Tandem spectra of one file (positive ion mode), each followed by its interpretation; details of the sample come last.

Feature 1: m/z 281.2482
dominant [>50%] | 141.127 [C9H17O+]
major [20-50%] | 81.070 [C6H9+]; 97.102 [C7H13+]; 123.117 [C9H15+]; 245.227 [C18H29+ (loss of 2 H2O)]; 253.250; 263.237 [C18H31O+ (loss of H2O)]; 281.250 [precursor]
minor [5-20%] | 79.054 [C6H7+]; 83.086 [C6H11+]; 95.085 [C7H11+]; 107.085 [C8H11+]; 109.100; 111.115; 119.086 [C9H11+]; 121.101 [C9H13+]; 125.096 [C8H13O+]; 125.132 [C9H17+]; 133.100; 135.117 [C10H15+]; 137.132 [C10H17+]; 142.132; 147.119; 151.112 [C10H15O+]; 163.146; 165.127 [C11H17O+]; 169.161; 179.142 [C12H19O+]; 235.241 [C17H31+ (loss of CH2O2)]; 254.256
trace [<5%] | 91.056; 141.097; 175.146; 179.179; 207.173; 246.229
Call: Composition C18H33O2+; not identified further. Observed at 6.6 min.

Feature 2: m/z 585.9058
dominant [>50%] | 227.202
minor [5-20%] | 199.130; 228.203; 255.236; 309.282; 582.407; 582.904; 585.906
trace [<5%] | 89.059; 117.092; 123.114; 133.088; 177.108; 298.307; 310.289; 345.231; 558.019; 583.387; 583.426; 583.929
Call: No confident match or formula. Observed at 8.6 min.

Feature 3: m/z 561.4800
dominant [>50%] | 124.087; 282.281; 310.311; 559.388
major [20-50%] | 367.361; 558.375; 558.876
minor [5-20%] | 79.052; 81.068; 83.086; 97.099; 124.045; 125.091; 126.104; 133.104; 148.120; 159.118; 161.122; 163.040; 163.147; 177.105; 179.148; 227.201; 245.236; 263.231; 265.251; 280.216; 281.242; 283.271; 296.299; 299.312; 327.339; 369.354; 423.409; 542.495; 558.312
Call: No confident match or formula. Observed at 9.2 min.

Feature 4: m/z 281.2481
dominant [>50%] | 141.128 [C9H17O+]
major [20-50%] | 81.070 [C6H9+]; 83.086 [C6H11+]; 95.086 [C7H11+]; 97.101 [C7H13+]; 107.085 [C8H11+]; 123.117 [C9H15+]; 245.225 [C18H29+ (loss of 2 H2O)]; 253.256; 263.238; 281.249 [precursor]
minor [5-20%] | 79.056; 91.054 [C7H7+]; 99.082; 109.101 [C8H13+]; 111.117 [C8H15+]; 119.086 [C9H11+]; 121.102 [C9H13+]; 125.096 [C8H13O+]; 125.134; 133.101; 137.134; 142.131; 147.114; 151.112 [C10H15O+]; 161.135; 165.129; 169.158 [C11H21O+]; 181.159 [C12H21O+]; 235.243 [C17H31+ (loss of CH2O2)]; 254.259
trace [<5%] | 127.113; 135.116 [C10H15+]; 175.148; 179.145; 179.179 [C13H23+]
Call: Composition C18H33O2+; not identified further. Observed at 6.6 min.

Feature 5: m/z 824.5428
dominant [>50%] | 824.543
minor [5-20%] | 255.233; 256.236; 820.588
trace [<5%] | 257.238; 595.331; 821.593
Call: Not annotated. Observed at 6.8 min.

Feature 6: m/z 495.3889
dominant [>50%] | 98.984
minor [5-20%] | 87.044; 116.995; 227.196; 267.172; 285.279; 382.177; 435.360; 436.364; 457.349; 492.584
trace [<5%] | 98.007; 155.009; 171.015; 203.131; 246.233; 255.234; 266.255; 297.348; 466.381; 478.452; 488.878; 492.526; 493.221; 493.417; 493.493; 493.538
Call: Not annotated. Observed at 8.9 min.

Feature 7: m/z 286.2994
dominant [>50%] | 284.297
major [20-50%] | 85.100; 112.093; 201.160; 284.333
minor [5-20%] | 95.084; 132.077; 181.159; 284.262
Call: Unassigned. Observed at 7.8 min.

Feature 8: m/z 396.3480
dominant [>50%] | 86.096 [C5H12N+]; 132.102 [C6H14NO2+]
major [20-50%] | 396.346 [precursor]
minor [5-20%] | 133.103
trace [<5%] | 350.349
Call: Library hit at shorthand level: FA 18:1 amide of leucine | C24H45NO3 | [M+H]+. Class: N-acyl amide. Observed at 7.6 min.

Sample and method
Organism or sample type: Homo sapiens
Acquired on: maXis
Study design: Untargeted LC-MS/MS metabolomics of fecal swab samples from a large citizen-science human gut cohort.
Material: feces
Extract: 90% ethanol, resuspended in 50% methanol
Clinical group: unhealthy (not otherwise specified)
Study: AmericanGut3K dataset
Accession: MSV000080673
